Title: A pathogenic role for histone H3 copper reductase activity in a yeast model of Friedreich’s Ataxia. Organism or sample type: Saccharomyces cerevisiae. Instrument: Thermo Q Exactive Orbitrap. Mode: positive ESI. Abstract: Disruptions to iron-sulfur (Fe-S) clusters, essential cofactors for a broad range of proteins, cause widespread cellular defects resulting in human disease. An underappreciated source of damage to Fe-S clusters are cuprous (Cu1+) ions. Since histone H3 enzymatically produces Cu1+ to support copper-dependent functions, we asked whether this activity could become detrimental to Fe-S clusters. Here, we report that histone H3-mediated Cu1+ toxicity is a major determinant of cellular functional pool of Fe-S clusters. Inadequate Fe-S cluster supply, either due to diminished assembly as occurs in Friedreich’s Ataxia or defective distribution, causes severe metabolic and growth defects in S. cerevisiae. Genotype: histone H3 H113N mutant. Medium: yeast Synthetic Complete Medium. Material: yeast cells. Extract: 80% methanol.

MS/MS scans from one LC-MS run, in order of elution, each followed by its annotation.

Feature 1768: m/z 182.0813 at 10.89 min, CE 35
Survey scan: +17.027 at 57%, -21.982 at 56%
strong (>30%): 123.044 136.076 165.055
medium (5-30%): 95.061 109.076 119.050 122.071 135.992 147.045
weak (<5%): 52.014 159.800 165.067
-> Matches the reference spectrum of Tyrosine. Formula C9H11NO3, ion [M+H]+, structure C(c1ccc(O)cc1)C(N)C(=O)O. Class: Carboxylic acids and derivatives.

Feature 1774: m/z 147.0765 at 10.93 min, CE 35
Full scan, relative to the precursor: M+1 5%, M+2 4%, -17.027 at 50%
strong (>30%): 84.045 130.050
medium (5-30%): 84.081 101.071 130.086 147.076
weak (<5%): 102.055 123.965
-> Putatively Glutamine (C5H10N2O3, [M+H]+): NC(CCC(=N)O)C(=O)O. Belongs to Organic acids and derivatives / Carboxylic acids and derivatives.

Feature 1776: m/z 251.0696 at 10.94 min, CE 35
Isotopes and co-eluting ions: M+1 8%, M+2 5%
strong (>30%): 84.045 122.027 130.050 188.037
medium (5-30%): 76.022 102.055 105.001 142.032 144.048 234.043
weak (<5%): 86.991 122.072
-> Ion C8H15N2O5S+, likely [M+H]+ of C8H14N2O5S; structure open. Likely class: Carboxylic acids and derivatives. Estimated probability 1.00.
Chance of each structure for C8H14N2O5S [M+H]+: gamma-Glutamylcysteine, NC(CCC(=O)NC(CS)C(=O)O)C(=O)O: 30% | other: 70%

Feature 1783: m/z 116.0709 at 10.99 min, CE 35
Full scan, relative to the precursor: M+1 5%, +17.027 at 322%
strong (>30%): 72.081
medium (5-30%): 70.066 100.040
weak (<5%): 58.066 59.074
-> Composition C5H10NO2+; not identified further. Estimated probability 1.00.

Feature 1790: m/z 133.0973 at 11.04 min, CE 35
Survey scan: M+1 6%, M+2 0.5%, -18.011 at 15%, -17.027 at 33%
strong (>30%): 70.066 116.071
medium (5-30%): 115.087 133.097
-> Ion C5H13N2O2+, likely [M+H]+ of C5H12N2O2; structure open. Likely class: Carboxylic acids and derivatives. Estimated probability 0.99.
Chance of each structure for C5H12N2O2 [M+H]+: Ornithine, NCCCC(N)C(=O)O: 45% | other: 55%

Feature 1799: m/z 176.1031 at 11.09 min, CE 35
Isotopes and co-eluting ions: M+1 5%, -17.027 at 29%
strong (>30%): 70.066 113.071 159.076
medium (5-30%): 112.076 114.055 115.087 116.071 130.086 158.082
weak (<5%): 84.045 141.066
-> [M+H]+, C6H13N3O3, NC(=O)NCCCC(N)C(=O)O, Citrulline [level 2]. Compound class: Carboxylic acids and derivatives.

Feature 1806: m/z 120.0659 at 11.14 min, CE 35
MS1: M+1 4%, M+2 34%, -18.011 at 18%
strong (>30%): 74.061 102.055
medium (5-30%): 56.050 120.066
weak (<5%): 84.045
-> Ion C4H10NO3+, likely [M+H]+ of C4H9NO3; structure open. Likely class: Carboxylic acids and derivatives. Estimated probability 1.00.

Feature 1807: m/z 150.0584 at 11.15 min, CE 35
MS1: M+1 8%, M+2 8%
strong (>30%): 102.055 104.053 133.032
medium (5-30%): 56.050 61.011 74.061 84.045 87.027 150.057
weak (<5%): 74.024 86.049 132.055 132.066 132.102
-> C5H11NO2S, seen as [M+H]+. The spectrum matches Methionine, C(N)(CCSC)C(=O)O (MSI level 2). Belongs to Organic acids and derivatives / Carboxylic acids and derivatives.

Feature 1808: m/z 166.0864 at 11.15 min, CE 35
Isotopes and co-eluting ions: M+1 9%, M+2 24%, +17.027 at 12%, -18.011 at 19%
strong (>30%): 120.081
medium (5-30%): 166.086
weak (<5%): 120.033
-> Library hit: Phenylalanine; C9H11NO2; [M+H]+; NC(Cc1ccccc1)C(=O)O. Belongs to Organic acids and derivatives / Carboxylic acids and derivatives.

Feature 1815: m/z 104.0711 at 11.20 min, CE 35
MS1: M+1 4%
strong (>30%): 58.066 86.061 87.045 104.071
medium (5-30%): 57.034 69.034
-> Ion C4H10NO2+, likely [M+H]+ of C4H9NO2; structure open. Estimated probability 0.92.
Chance of each structure for C4H9NO2 [M+H]+: gamma-Aminobutyric acid, NCCCC(=O)O: 36% | other: 64%

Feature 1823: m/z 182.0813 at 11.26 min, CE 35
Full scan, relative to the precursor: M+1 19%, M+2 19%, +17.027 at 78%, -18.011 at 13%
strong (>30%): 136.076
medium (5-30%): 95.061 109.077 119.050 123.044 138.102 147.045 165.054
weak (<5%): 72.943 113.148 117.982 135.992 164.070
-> Tyrosine, C9H11NO3, [M+H]+, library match (level 2). SMILES c1(CC(N)C(=O)O)ccc(O)cc1. (Organic acids and derivatives > Carboxylic acids and derivatives)

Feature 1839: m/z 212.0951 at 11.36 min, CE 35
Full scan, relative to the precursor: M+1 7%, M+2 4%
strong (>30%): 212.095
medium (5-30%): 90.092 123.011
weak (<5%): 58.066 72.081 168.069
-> Composition C7H18NO4S+; not identified further. Likely class: Organic sulfonic acids and derivatives. Estimated probability 1.00.

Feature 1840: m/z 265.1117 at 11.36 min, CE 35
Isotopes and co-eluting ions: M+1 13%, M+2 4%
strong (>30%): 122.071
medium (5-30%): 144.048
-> Composition C12H17N4OS+; not identified further. Likely class: Diazines. Estimated probability 1.00.

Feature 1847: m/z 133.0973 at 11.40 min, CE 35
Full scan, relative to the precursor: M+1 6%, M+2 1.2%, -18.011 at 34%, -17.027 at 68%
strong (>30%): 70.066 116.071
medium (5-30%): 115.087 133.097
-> Ion C5H13N2O2+, likely [M+H]+ of C5H12N2O2; structure open. Likely class: Carboxylic acids and derivatives. Estimated probability 0.99.
Chance of each structure for C5H12N2O2 [M+H]+: Ornithine, NCCCC(N)C(=O)O: 45% | other: 55%

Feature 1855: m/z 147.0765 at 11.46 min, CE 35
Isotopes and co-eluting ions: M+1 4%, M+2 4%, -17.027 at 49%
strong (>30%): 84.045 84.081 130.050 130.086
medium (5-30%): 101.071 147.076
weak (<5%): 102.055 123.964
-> Glutamine, C5H10N2O3, [M+H]+, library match (level 2). SMILES N=C(O)CCC(N)C(=O)O. Belongs to Organic acids and derivatives / Carboxylic acids and derivatives.

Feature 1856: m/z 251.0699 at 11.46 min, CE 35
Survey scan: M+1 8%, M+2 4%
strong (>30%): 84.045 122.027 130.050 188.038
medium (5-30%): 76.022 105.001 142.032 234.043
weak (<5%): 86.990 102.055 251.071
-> Ion C8H15N2O5S+, likely [M+H]+ of C8H14N2O5S; structure open. Likely class: Carboxylic acids and derivatives. Estimated probability 1.00.
Chance of each structure for C8H14N2O5S [M+H]+: gamma-Glutamylcysteine, NC(CCC(=O)NC(CS)C(=O)O)C(=O)O: 30% | other: 70%

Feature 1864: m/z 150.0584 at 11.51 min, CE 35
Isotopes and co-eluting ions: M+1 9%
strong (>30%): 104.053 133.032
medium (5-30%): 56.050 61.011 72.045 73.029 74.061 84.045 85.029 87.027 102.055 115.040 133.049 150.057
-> C5H11NO2S, seen as [M+H]+. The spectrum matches Methionine, CSCCC(N)C(=O)O (MSI level 2). Class: Carboxylic acids and derivatives.

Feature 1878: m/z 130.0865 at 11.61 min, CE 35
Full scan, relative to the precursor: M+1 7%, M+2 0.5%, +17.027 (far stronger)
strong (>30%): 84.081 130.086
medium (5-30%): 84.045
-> Ion C6H12NO2+, likely [M+H]+ of C6H11NO2; structure open. Likely class: Carboxylic acids and derivatives. Estimated probability 0.97.

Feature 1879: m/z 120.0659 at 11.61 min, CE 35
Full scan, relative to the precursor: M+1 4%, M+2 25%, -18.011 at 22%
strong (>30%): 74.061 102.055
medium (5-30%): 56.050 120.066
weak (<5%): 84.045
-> Ion C4H10NO3+, likely [M+H]+ of C4H9NO3; structure open. Likely class: Carboxylic acids and derivatives. Estimated probability 1.00.

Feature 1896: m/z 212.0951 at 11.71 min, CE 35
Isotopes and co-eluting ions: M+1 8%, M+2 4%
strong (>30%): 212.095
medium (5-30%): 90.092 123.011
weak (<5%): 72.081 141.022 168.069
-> Composition C7H18NO4S+; not identified further. Likely class: Organic sulfonic acids and derivatives. Estimated probability 1.00.

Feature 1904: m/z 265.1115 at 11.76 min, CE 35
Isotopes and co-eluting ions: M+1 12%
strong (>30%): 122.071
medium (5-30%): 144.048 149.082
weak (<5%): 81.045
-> Composition C12H17N4OS+; not identified further. Likely class: Diazines. Estimated probability 1.00.

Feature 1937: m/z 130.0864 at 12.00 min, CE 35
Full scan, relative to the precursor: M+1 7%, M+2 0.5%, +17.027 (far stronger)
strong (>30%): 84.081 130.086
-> Ion C6H12NO2+, likely [M+H]+ of C6H11NO2; structure open. Likely class: Carboxylic acids and derivatives. Estimated probability 0.97.
Chance of each structure for C6H11NO2 [M+H]+: Pipecolic acid, O=C(O)C1CCCCN1: 18% | other: 82%

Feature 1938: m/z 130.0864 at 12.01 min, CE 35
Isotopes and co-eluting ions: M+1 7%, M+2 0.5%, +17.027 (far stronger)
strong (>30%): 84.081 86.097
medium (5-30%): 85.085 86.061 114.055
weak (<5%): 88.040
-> Composition C6H12NO2+; not identified further. Estimated probability 1.00.

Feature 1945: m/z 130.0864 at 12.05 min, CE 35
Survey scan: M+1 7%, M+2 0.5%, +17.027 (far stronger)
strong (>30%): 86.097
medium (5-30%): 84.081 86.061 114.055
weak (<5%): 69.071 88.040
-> Composition C6H12NO2+; not identified further. Estimated probability 1.00.

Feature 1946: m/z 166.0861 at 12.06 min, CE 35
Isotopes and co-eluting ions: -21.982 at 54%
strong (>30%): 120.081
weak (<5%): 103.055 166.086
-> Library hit: Phenylalanine; C9H11NO2; [M+H]+; NC(Cc1ccccc1)C(=O)O. (Carboxylic acids and derivatives)

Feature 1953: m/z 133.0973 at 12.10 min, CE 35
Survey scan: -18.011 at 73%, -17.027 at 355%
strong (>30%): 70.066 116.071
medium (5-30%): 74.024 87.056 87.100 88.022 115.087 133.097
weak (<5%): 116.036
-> Ion C5H13N2O2+, likely [M+H]+ of C5H12N2O2; structure open. Likely class: Carboxylic acids and derivatives. Estimated probability 0.97.
Chance of each structure for C5H12N2O2 [M+H]+: Ornithine, NCCCC(N)C(=O)O: 41% | other: 59%

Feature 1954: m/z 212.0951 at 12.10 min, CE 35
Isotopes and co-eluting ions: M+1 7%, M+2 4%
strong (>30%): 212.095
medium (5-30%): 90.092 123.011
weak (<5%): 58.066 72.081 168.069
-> Composition C7H18NO4S+; not identified further. Likely class: Organic sulfonic acids and derivatives. Estimated probability 1.00.

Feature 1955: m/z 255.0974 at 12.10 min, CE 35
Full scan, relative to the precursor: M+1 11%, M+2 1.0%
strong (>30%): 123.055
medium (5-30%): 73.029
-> [M]+, C11H15N2O5, NC(=O)c1ccc[n+](C2OC(CO)C(O)C2O)c1, Nicotinamide riboside [level 2]. Class: Organic oxygen compounds / Organooxygen compounds.

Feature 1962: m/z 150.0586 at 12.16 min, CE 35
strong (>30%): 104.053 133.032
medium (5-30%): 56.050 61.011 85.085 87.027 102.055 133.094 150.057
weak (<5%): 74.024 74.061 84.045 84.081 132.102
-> Methionine, C5H11NO2S, [M+H]+, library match (level 2). SMILES CSCCC(N)C(=O)O. Belongs to Organic acids and derivatives / Carboxylic acids and derivatives.

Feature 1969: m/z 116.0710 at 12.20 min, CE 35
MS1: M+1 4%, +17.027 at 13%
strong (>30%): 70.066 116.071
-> Composition C5H10NO2+; not identified further. Possibly formed in the source. Estimated probability 0.98.

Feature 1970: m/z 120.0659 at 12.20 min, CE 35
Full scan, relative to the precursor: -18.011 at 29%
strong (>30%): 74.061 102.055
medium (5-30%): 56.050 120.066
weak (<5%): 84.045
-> Ion C4H10NO3+, likely [M+H]+ of C4H9NO3; structure open. Likely class: Carboxylic acids and derivatives. Estimated probability 1.00.

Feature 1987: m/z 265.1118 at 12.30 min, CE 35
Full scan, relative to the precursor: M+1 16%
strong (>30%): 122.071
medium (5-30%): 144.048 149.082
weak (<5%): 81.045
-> Composition C12H17N4OS+; not identified further. Likely class: Diazines. Estimated probability 1.00.

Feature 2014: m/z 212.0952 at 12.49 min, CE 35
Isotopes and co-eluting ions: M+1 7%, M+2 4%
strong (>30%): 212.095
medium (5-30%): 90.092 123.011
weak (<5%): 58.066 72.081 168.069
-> Composition C7H18NO4S+; not identified further. Likely class: Organic sulfonic acids and derivatives. Estimated probability 1.00.
